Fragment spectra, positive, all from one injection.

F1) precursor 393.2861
{"mz": [57.0713, 71.0866, 105.0705, 115.0757, 149.0236, 150.0269, 167.0340, 376.2595, 377.2627, 378.2650], "h": [2, 4, 1, 1, 24, 5, 2, 100, 26, 3], "annotation": ["", "C5H11+", "", "", "C8H5O3+", "", "", "C21H34N3O3+", "", ""]}
-> Best ion formula, uncertain: C21H37N4O3+. Elutes at 13.1 min.
Possible structures for C21H33N3O3 [M+NH4]+ (probability): CC(C)(C)C(=O)Nc1cc(NC(=O)C(C)(C)C)cc(NC(=O)C(C)(C)C)c1: 25%; other: 75%

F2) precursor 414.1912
{"mz": [73.0294, 89.0607, 95.0861, 100.1130, 105.0705, 115.0757, 133.0867, 165.0548, 166.0586, 170.0450, 183.1175, 185.1329, 191.0340, 205.0864, 211.1123, 212.1168, 213.1276, 233.0808, 237.1273, 239.1065, 240.1090, 241.1231, 253.1219, 263.1066, 265.1223, 271.1322, 283.1332, 311.0548, 312.0590, 313.0608, 318.1509, 336.1596, 346.1427, 354.1700, 364.1561, 375.0486], "h": [14, 20, 6, 19, 32, 14, 9, 100, 10, 7, 8, 22, 6, 8, 35, 9, 30, 33, 7, 27, 7, 14, 8, 7, 13, 8, 9, 10, 26, 18, 10, 31, 8, 14, 15, 13], "annotation": ["C3H5O2+", "", "C7H11+", "C6H14N+", "C8H9+", "C6H11O2+", "", "C9H9O3+", "", "C7H8NO4+", "C14H15+", "C14H17+", "C10H7O4+", "C12H13O3+", "C15H15O+", "", "C15H17O+", "C13H13O4+", "C17H17O+", "C16H15O2+", "", "C16H17O2+", "C17H17O2+", "C18H15O2+", "C18H17O2+", "", "C18H19O3+", "", "", "", "C21H20NO2+", "C21H22NO3+", "", "C21H24NO4+", "C22H22NO4+", ""]}
-> Likely formula C23H27NO6 ([M+H]+, ion C23H28NO6+). Elutes at 13.1 min.

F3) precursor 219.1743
{"mz": [57.0710, 69.0708, 73.0658, 91.0552, 95.0864, 99.0450, 101.0242, 101.0604, 105.0704, 107.0860, 109.1016, 111.0807, 119.0859, 121.0289, 121.0653, 121.1015, 123.1173, 133.1016, 134.9567, 135.1174, 145.0501, 147.1170, 150.9511, 153.9371, 159.1169, 160.1199, 161.0964, 161.1327, 177.1276, 187.1117, 196.9566, 203.1434, 203.1796, 205.1590, 206.1624, 219.1745], "h": [1, 1, 2, 1, 2, 1, 1, 4, 2, 2, 1, 1, 3, 6, 1, 1, 1, 2, 1, 3, 1, 3, 1, 1, 12, 2, 1, 2, 1, 1, 1, 5, 2, 38, 4, 100], "annotation": ["", "", "C4H9O+", "", "C7H11+", "", "", "", "C8H9+", "C8H11+", "", "", "C9H11+", "", "", "", "", "C10H13+", "", "C10H15+", "", "C11H15+", "", "", "C12H15+", "", "", "C12H17+", "", "", "", "C14H19O+", "", "C14H21O+", "", "C15H23O+ precursor"]}
-> Ion formula C15H23O+; adduct and structure open. Elutes at 13.2 min.
Possible structures for C15H24O2 [M+H-H2O]+ (probability): 2,6-di-tert-butyl-4-methoxyphenol, COc1cc(C(C)(C)C)c(O)c(C(C)(C)C)c1: 12%; 3,5-Di-tert-butyl-4-hydroxybenzyl alcohol, CC(C)(C)c1cc(CO)cc(C(C)(C)C)c1O: 10%; other: 78%

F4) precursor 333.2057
{"mz": [71.0866, 79.0551, 81.0707, 91.0548, 93.0707, 95.0865, 101.0604, 105.0705, 107.0862, 109.1018, 115.0757, 119.0859, 121.1016, 123.1170, 129.0547, 133.1019, 135.1174, 139.0758, 159.1170, 175.1116, 187.1123, 205.0496, 225.1640, 241.1949, 242.1983, 251.0551, 251.1800, 269.1900, 270.1936, 271.2050, 273.1470, 287.2005, 297.1850, 315.1959, 316.1987, 333.2062], "h": [13, 10, 13, 9, 25, 25, 40, 100, 15, 22, 10, 16, 32, 13, 8, 10, 14, 11, 12, 10, 8, 10, 9, 25, 8, 13, 27, 59, 14, 23, 8, 21, 19, 82, 21, 48], "annotation": ["C5H11+", "C6H7+", "C6H9+", "C7H7+", "C7H9+", "C7H11+", "C5H9O2+", "C8H9+", "C8H11+", "C8H13+", "C6H11O2+", "C9H11+", "C9H13+", "C9H15+", "C6H9O3+", "C10H13+", "C10H15+", "C8H11O2+", "C12H15+", "C12H15O+", "C13H15O+", "C11H9O4+", "C17H21+", "C18H25+", "", "", "C19H23+", "C19H25O+", "", "", "", "C19H27O2+", "C20H25O2+", "C20H27O3+", "", "C20H29O4+ precursor"]}
-> Ion formula C20H29O4+; adduct and structure open. Elutes at 13.2 min.

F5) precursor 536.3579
{"mz": [69.0709, 71.0865, 73.0657, 75.0450, 81.0707, 89.0605, 100.1130, 105.0705, 129.0549, 135.0808, 136.0841, 145.1225, 147.1016, 161.0962, 173.0962, 175.1119, 191.1070, 192.1110, 209.1174, 210.1208, 221.1540, 263.1640, 279.1955, 280.1989, 281.1747, 282.1779, 282.2791, 336.8030, 339.2679, 357.2785, 363.7882, 376.2602, 381.7996, 395.3520, 408.7876, 426.7980], "h": [1, 9, 5, 3, 1, 2, 2, 5, 3, 86, 8, 12, 2, 9, 12, 2, 15, 2, 81, 11, 2, 4, 100, 19, 21, 4, 6, 2, 3, 23, 2, 2, 4, 4, 2, 4], "annotation": ["", "C5H11+", "C4H9O+", "", "", "", "", "C8H9+", "", "C9H11O+", "", "C8H17O2+", "", "C11H13O+", "C12H13O+", "", "C12H15O2+", "", "C12H17O3+", "", "", "", "C17H27O3+", "", "C16H25O4+", "", "C18H36NO+", "", "", "C24H37O2+", "", "", "", "", "", ""]}
-> Likely formula C30H46O7 ([M+NH4]+, ion C30H50NO7+). Likely class: Benzene and substituted derivatives. Elutes at 13.2 min.

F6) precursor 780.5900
{"mz": [55.0552, 57.0346, 57.0710, 67.0553, 69.0344, 69.0709, 71.0865, 79.0553, 81.0708, 83.0864, 85.1019, 91.0550, 93.0707, 95.0863, 97.0655, 97.1017, 105.0706, 107.0862, 109.1014, 119.0858, 120.9663, 121.1017, 123.1173, 131.0859, 133.1015, 135.0813, 135.1171, 145.1013, 147.1167, 164.0083, 184.0739, 294.3156, 307.2994, 389.3047, 390.3089, 392.2915], "h": [11, 27, 52, 49, 13, 34, 63, 27, 54, 29, 43, 16, 35, 46, 16, 17, 21, 25, 30, 26, 12, 29, 15, 12, 19, 12, 17, 11, 11, 11, 16, 25, 15, 100, 38, 28], "annotation": ["C4H7+", "C3H5O+", "C4H9+", "C5H7+", "C4H5O+", "C5H9+", "C5H11+", "C6H7+", "C6H9+", "C6H11+", "C6H13+", "C7H7+", "C7H9+", "C7H11+", "C6H9O+", "C7H13+", "C8H9+", "C8H11+", "C8H13+", "C9H11+", "", "C9H13+", "C9H15+", "C10H11+", "C10H13+", "C9H11O+", "C10H15+", "C11H13+", "C11H15+", "", "C5H15NO4P+", "C20H40N+", "C21H39O+", "C25H41O3+", "", "C24H40O4+•"]}
-> Ion formula C45H83NO7P+; adduct and structure open. Likely class: Glycerophospholipids. Elutes at 13.2 min.

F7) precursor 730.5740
{"mz": [55.0554, 57.0346, 57.0711, 67.0552, 69.0345, 69.0709, 71.0866, 79.0550, 81.0708, 83.0864, 85.1019, 93.0707, 95.0863, 97.0655, 97.1020, 107.0863, 109.1017, 111.1173, 121.1016, 123.1173, 135.1174, 149.1325, 155.0109, 247.2419, 265.2525, 266.2840, 279.2678, 294.3158, 307.3002, 308.2955, 339.2896, 340.2930, 364.2613, 367.3207, 368.3244, 392.2921], "h": [4, 5, 11, 15, 6, 23, 9, 5, 21, 23, 8, 9, 28, 10, 22, 8, 16, 10, 19, 7, 14, 9, 5, 5, 5, 7, 5, 13, 9, 4, 100, 23, 9, 48, 12, 16], "annotation": ["", "C3H5O+", "", "C5H7+", "C4H5O+", "C5H9+", "C5H11+", "C6H7+", "C6H9+", "C6H11+", "C6H13+", "C7H9+", "C7H11+", "C6H9O+", "C7H13+", "C8H11+", "C8H13+", "C8H15+", "C9H13+", "C9H15+", "C10H15+", "C11H17+", "C3H8O5P+", "C18H31+", "C18H33O+", "C18H36N+", "C19H35O+", "C20H40N+", "C21H39O+", "C20H38NO+", "C21H39O3+", "", "C18H39NO4P+", "C23H43O3+", "", "C20H43NO4P+"]}
-> Ion formula C41H81NO7P+; adduct and structure open. Likely class: Glycerophospholipids. Elutes at 13.3 min.

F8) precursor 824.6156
{"mz": [67.0551, 69.0708, 71.0865, 79.0551, 81.0709, 83.0866, 85.1020, 91.0551, 93.0708, 95.0864, 97.1018, 105.0703, 107.0860, 109.1019, 111.1173, 119.0859, 121.1016, 123.1172, 129.0547, 131.0857, 133.1014, 135.0808, 135.1169, 137.1329, 145.1010, 147.1167, 173.0964, 203.0920, 209.1178, 227.0830, 267.2685, 341.3050, 386.3415, 683.5961, 684.6019, 685.5978], "h": [35, 29, 54, 18, 67, 32, 35, 21, 26, 70, 26, 19, 15, 39, 7, 22, 18, 21, 18, 15, 8, 46, 13, 6, 6, 5, 14, 6, 14, 34, 16, 7, 14, 100, 53, 6], "annotation": ["C5H7+", "C5H9+", "C5H11+", "C6H7+", "C6H9+", "C6H11+", "C6H13+", "C7H7+", "C7H9+", "C7H11+", "C7H13+", "C8H9+", "C8H11+", "C8H13+", "C8H15+", "C9H11+", "C9H13+", "C9H15+", "C6H9O3+", "C10H11+", "C10H13+", "C9H11O+", "C10H15+", "C10H17+", "C11H13+", "C11H15+", "C12H13O+", "C9H15O5+", "C12H17O3+", "C11H16O3P+", "C18H35O+", "C21H41O3+", "C26H44NO+", "C45H79O4+", "", ""]}
-> phosphatidylethanolamine; PE 42:4; C47H86NO8P; [M+H]+. Elutes at 13.3 min.

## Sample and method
Species: Fusarium fujikuroi
Instrument: Q Exactive
Study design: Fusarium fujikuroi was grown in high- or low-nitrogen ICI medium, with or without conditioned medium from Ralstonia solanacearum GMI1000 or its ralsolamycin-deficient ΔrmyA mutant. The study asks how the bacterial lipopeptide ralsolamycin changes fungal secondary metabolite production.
Treatment: unconditioned medium control
Material: culture extract
Medium: low-nitrogen ICI medium (6 mM NH4NO3)
Title: Fusarium
